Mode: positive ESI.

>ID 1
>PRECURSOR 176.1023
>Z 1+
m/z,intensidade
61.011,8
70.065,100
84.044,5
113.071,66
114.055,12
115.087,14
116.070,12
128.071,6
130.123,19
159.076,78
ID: Neutral formula C6H13N3O3 ([M+H]+); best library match Citrulline, SMILES NC(=O)NCCCC(N)C(=O)O. No standard was run, so an isomer is possible. RT = 63 s

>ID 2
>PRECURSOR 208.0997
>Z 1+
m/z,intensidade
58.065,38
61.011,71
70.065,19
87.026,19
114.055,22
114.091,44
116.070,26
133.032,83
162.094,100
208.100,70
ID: C8H18NO3S+; most likely C8H17NO3S as [M+H]+. No structure assigned. Confidence 1.00. RT = 65 s.
Ranked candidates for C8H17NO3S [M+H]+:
- 2-(3-hydroxypropylamino)-4-methylsulfanylbutanoic acid, CSCCC(NCCCO)C(=O)O 11%
- 2-(2-hydroxypropylamino)-4-methylsulfanylbutanoic acid, CSCCC(NCC(C)O)C(=O)O 10%
- CSCCC(NC(C)CO)C(=O)O 4%
- something else 75%

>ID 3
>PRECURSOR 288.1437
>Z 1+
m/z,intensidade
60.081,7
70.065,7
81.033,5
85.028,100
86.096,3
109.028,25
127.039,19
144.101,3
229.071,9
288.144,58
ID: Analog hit: CAR 5:1 | [M]+ | delta +43.9898 | +CO2. Ion formula C13H22NO6+. Suggests a carboxyl group added. The formula is firmer than the structure. RT = 70 s

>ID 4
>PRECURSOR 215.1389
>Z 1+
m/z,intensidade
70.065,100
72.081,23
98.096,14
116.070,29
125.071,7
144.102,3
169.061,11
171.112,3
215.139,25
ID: Tentative: H-Pro-Val-OH (C10H18N2O3, [M+H]+), CC(C)C(NC(=O)C1CCCN1)C(=O)O, or a close isomer. RT = 71 s

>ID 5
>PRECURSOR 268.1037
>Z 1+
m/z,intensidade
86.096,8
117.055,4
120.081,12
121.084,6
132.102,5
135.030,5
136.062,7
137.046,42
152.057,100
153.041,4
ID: C10H14N5O4+; most likely C10H13N5O4 as [M+H]+. No structure assigned. Confidence 0.94. RT = 72 s.
Ranked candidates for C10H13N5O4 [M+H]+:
- 2'-Deoxyguanosine, N=c1nc(O)c2ncn(C3CC(O)C(CO)O3)c2[nH]1 34%
- something else 66%

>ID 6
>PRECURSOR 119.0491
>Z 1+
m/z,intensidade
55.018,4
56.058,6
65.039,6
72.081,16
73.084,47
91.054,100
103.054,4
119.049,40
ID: Composition C8H7O+; not identified further. May be an in-source fragment. Confidence 0.99. RT = 75 s

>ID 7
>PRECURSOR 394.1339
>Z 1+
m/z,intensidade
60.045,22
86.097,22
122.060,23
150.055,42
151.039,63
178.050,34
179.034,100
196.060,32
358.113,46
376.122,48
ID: Composition C15H24NO11+; not identified further. Confidence 1.00. RT = 77 s

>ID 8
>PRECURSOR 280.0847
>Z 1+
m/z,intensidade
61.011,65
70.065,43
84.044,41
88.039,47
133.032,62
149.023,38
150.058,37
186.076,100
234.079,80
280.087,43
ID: Assigned ions: 234.079 C9H16NO4S+, 186.076 C8H12NO4+, 133.032 C5H9O2S+, 61.011 C2H5S+. C10H18NO6S+; most likely C10H17NO6S as [M+H]+. No structure assigned. Confidence 0.87. RT = 78 s

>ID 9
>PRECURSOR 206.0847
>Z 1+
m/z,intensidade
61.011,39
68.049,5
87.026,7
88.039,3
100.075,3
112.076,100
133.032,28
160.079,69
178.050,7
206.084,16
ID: Level 3: related to the [M+H]+ ion of Methionine, CSCCC(N)C(=O)O, with +C3H4O (+56.0262 Da). That gives C8H15NO3S ([M+H]+). The formula is firmer than the structure. RT = 85 s

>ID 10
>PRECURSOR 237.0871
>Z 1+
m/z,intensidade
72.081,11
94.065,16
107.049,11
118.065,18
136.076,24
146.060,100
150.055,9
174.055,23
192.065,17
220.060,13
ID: Level 2: Formylkynurenine | C11H12N2O4 | [M+H]+ | NC(CC(=O)c1ccccc1NC=O)C(=O)O. RT = 89 s

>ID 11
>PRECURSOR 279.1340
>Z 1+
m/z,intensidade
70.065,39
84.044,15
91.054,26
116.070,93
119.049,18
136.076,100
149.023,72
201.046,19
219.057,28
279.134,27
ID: Characteristic ions: 136.076 tyrosine immonium. [M+H]+ of C14H18N2O4. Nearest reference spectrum tyrosyl-proline, C(=O)(O)C1CCCN1C(=O)C(N)Cc1ccc(O)cc1; the fit is partial, so an isomer is as likely. RT = 140 s

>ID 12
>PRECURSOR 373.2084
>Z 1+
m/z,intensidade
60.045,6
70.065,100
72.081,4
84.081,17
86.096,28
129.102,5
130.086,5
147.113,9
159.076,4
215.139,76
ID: Main product ions: 215.139 C10H19N2O3+, 147.113 C6H15N2O2+, 86.096 C5H12N+, 84.081 C5H10N+, 70.065 C4H8N+, 60.045 C2H6NO+. C16H29N4O6+; most likely C16H28N4O6 as [M+H]+. No structure assigned. Class: Polypeptides. Confidence 0.99. RT = 176 s.
Ranked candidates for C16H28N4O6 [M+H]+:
- CC(NC(=O)C(N)CO)C(=O)N1CCCC1C(=O)NC(C(=O)O)C(C)C (in silico) 6%
- CC(N)C(=O)NC(CO)C(=O)N1CCCC1C(=O)NC(C(=O)O)C(C)C (in silico) 6%
- something else 88%

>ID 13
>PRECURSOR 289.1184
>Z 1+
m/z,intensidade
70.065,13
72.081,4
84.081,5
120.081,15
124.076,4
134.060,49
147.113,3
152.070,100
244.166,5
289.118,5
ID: Formula only (level 4): C15H16N2O4, [M+H]+. RT = 179 s

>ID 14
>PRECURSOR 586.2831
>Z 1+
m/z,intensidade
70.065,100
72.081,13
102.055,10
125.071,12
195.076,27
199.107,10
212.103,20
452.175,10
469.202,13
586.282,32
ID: Peaks explained: 195.076 C9H11N2O3+, 70.065 C4H8N+. C24H40N7O10+; most likely C24H39N7O10 as [M+H]+. No structure assigned. Class: Polypeptides. Confidence 0.97. RT = 187 s

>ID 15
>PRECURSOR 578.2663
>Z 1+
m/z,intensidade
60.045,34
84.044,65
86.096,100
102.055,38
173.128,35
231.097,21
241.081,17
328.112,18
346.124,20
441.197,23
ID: C23H40N5O12+; most likely C23H39N5O12 as [M+H]+. No structure assigned. Class: Polypeptides. Confidence 0.94. RT = 187 s.
Ranked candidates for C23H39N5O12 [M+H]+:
- CCC(C)C(NC(=O)C(CO)NC(=O)C(CCC(=O)O)NC(=O)C(N)CCC(=O)O)C(=O)NC(C(=O)O)C(C)O (in silico) 10%
- something else 90%

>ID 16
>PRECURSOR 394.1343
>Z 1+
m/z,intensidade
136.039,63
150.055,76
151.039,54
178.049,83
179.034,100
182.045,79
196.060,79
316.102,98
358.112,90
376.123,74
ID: Composition C15H24NO11+; not identified further. Confidence 1.00. RT = 189 s

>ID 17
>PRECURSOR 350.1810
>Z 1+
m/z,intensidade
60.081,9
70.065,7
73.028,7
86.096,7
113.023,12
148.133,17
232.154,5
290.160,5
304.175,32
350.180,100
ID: Main product ions: 304.175 C14H26NO6+, 148.133 C7H18NO2+, 113.023 C5H5O3+, 60.081 C3H10N+. Composition C15H28NO8+; not identified further. Confidence 0.99. RT = 191 s

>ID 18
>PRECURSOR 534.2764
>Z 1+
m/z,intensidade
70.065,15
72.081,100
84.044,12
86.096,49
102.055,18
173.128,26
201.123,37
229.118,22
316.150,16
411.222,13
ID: Peaks explained: 229.118 C10H17N2O4+, 201.123 C9H17N2O3+, 173.128 C8H17N2O2+, 102.055 C4H8NO2+, 86.096 C5H12N+, 72.081 C4H10N+. C22H40N5O10+; most likely C22H39N5O10 as [M+H]+. No structure assigned. Confidence 0.97. RT = 197 s.
Ranked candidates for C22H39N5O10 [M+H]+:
- CC(C)CC(NC(=O)C(CO)NC(=O)C(CCC(=O)O)NC(=O)C(N)C(C)C)C(=O)NC(CO)C(=O)O (in silico) 6%
- CCC(C)C(NC(=O)C(CO)NC(=O)C(CCC(=O)O)NC(=O)C(N)C(C)C)C(=O)NC(CO)C(=O)O (in silico) 4%
- something else 90%

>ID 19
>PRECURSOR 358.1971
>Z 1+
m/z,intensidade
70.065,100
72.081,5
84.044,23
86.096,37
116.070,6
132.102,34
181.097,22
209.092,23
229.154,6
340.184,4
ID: Main product ions: 209.092 C10H13N2O3+, 181.097 C9H13N2O2+, 132.102 C6H14NO2+, 86.096 C5H12N+, 84.044 C4H6NO+, 70.065 C4H8N+. C16H28N3O6+; most likely C16H27N3O6 as [M+H]+. No structure assigned. Confidence 0.96. RT = 198 s.
Ranked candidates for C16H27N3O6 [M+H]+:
- Pro-Glu-Ile, CCC(C)C(NC(=O)C(CCC(=O)O)NC(=O)C1CCCN1)C(=O)O 12%
- Glu-Ile-Pro, CCC(C)C(NC(=O)C(N)CCC(=O)O)C(=O)N1CCCC1C(=O)O 3%
- something else 85%

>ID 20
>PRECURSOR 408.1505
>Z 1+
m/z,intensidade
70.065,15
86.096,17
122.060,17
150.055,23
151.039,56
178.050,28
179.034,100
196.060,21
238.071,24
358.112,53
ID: Assigned ions: 358.112 C15H20NO9+, 179.034 C9H7O4+, 151.039 C8H7O3+. Composition C16H26NO11+; not identified further. Confidence 0.99. RT = 199 s

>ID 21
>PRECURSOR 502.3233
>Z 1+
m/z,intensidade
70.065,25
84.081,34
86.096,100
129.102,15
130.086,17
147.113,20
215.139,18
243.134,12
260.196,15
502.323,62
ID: Composition C23H44N5O7+; not identified further. Class: Polypeptides. Confidence 1.00. RT = 200 s

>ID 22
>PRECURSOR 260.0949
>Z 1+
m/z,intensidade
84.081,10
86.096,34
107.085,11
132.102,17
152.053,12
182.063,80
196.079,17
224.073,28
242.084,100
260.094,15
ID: Assigned ions: 242.084 C11H16NO3S+, 182.063 C9H12NOS+, 86.096 C5H12N+. The ion is best explained as C11H18NO4S+. RT = 200 s

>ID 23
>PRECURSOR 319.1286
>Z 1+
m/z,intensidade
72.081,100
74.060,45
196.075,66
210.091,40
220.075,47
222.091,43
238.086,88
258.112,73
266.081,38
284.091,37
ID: Ion C16H19N2O5+; neutral C16H18N2O5, RDBE 9; structure open. RT = 203 s

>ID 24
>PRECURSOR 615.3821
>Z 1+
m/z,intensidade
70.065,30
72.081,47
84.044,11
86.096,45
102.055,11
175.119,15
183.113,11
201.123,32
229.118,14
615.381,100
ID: C27H51N8O8+; most likely C27H50N8O8 as [M+H]+. No structure assigned. Class: Polypeptides. Confidence 0.98. RT = 204 s.
Ranked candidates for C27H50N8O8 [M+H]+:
- CC(C)CC(NC(=O)C(NC(=O)C(N)CCC(=O)O)C(C)C)C(=O)NC(C(=O)NC(CCCNC(=N)N)C(=O)O)C(C)C (in silico) 11%
- something else 89%

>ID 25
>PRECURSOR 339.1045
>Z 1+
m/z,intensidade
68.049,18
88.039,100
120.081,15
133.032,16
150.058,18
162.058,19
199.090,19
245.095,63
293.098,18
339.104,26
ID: C12H23N2O5S2+; most likely C12H22N2O5S2 as [M+H]+. No structure assigned. Class: Carboxylic acids and derivatives. Confidence 0.98. RT = 209 s.
Ranked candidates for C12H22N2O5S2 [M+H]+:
- CSCCC(NCC(=O)NC(CCSC)C(=O)O)C(=O)O (in silico) 10%
- something else 90%

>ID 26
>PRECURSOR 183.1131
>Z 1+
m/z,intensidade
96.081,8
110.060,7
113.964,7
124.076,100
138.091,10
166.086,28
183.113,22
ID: Composition C9H15N2O2+; not identified further. Confidence 1.00. RT = 209 s

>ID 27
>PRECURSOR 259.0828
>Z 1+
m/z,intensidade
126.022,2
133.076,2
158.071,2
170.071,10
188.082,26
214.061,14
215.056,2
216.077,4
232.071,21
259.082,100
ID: C12H11N4O3+; most likely C12H10N4O3 as [M+H]+. No structure assigned. Confidence 0.96. RT = 211 s.
Ranked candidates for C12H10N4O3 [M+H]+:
- 11-hydroxylumichrome, Cc1cc2nc3[nH]c(=O)[nH]c(=O)c3nc2cc1CO 30%
- 8-(hydroxymethyl)-7-methyl-1H-benzo[g]pteridine-2,4-dione, Cc1cc2nc3c(=O)[nH]c(=O)nc-3[nH]c2cc1CO (in silico) 6%
- something else 64%

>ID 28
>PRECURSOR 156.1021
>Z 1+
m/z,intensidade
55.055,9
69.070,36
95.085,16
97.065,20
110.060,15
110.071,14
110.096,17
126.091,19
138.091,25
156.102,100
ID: Composition C8H14NO2+; not identified further. Confidence 0.99. RT = 211 s

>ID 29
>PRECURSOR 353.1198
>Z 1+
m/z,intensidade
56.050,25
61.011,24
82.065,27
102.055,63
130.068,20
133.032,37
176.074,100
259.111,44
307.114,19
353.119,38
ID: C13H25N2O5S2+; most likely C13H24N2O5S2 as [M+H]+. No structure assigned. Class: Carboxylic acids and derivatives. Confidence 0.98. RT = 214 s.
Ranked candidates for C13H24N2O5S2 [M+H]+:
- CSCCC(NC(=O)C(C)NC(CCSC)C(=O)O)C(=O)O (in silico) 8%
- CSCCC(NC(=O)C(CCSC)NC(=O)C(C)O)C(=O)O (in silico) 6%
- something else 86%

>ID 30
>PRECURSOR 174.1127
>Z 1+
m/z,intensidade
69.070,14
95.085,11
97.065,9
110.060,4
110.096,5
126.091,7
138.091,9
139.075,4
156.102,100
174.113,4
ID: C8H16NO3+; most likely C8H15NO3 as [M+H]+. No structure assigned. Confidence 0.97. RT = 214 s

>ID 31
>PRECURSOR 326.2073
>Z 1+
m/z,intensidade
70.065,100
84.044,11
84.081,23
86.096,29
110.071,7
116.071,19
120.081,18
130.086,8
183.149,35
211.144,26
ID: C16H28N3O4+; most likely C16H27N3O4 as [M+H]+. No structure assigned. Confidence 0.93. RT = 215 s.
Ranked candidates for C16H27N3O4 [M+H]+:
- Pro-Ile-Pro, CCC(C)C(NC(=O)C1CCCN1)C(=O)N1CCCC1C(=O)O 39%
- Pro-Leu-Pro, CC(C)CC(NC(=O)C1CCCN1)C(=O)N1CCCC1C(=O)O 7%
- Ile-Pro-Pro, CCC(C)C(N)C(=O)N1CCCC1C(=O)N1CCCC1C(=O)O 4%
- something else 50%

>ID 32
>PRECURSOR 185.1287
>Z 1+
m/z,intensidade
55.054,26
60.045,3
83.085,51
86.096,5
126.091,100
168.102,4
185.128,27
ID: Main product ions: 126.091 C7H12NO+, 83.085 C6H11+, 55.054 C4H7+. Composition C9H17N2O2+; not identified further. Confidence 0.94. RT = 217 s

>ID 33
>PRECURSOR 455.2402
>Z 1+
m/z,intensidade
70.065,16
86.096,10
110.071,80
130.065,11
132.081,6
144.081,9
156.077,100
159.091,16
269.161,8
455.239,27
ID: C23H31N6O4+; most likely C23H30N6O4 as [M+H]+. No structure assigned. Confidence 0.96. RT = 219 s.
Ranked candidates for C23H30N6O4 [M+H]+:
- CCC(C)C(N)C(=O)NC(Cc1c[nH]c2ccccc12)C(=O)NC(Cc1cnc[nH]1)C(=O)O 49%
- CC(C)CC(N)C(=O)NC(Cc1c[nH]c2ccccc12)C(=O)NC(Cc1cnc[nH]1)C(=O)O 10%
- something else 41%

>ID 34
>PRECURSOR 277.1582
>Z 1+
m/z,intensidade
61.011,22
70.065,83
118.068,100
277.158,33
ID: C12H25N2O3S+; most likely C12H24N2O3S as [M+H]+. No structure assigned. Confidence 1.00. RT = 220 s

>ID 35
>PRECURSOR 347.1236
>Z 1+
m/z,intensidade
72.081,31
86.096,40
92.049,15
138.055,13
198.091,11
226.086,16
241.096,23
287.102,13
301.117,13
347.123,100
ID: Best ion formula, uncertain: C17H19N2O6+. Confidence 0.88. RT = 221 s

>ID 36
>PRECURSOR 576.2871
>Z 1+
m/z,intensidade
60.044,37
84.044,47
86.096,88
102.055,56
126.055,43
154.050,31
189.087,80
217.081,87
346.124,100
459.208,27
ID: C24H42N5O11+; most likely C24H41N5O11 as [M+H]+. No structure assigned. Class: Carboxylic acids and derivatives. Confidence 0.96. RT = 222 s

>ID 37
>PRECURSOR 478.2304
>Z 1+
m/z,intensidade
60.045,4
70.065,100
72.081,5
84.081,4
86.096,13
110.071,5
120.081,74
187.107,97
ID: Composition C22H32N5O7+; not identified further. Confidence 0.94. RT = 223 s

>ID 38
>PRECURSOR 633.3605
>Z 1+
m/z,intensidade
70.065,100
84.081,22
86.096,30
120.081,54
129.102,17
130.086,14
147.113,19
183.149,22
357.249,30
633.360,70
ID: C31H49N6O8+; most likely C31H48N6O8 as [M+H]+. No structure assigned. Class: Polypeptides. Confidence 0.99. RT = 224 s.
Ranked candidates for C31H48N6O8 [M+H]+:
- CCC(C)C(NC(=O)C1CCCN1C(=O)C(CCC(=O)O)NC(=O)C(N)Cc1ccccc1)C(=O)NC(CCCCN)C(=O)O (in silico) 12%
- CCC(C)C(NC(=O)C1CCCN1C(=O)C(Cc1ccccc1)NC(=O)C(N)CCC(=O)O)C(=O)NC(CCCCN)C(=O)O (in silico) 8%
- something else 80%

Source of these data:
Source: Mus musculus
MS platform: Q Exactive
Data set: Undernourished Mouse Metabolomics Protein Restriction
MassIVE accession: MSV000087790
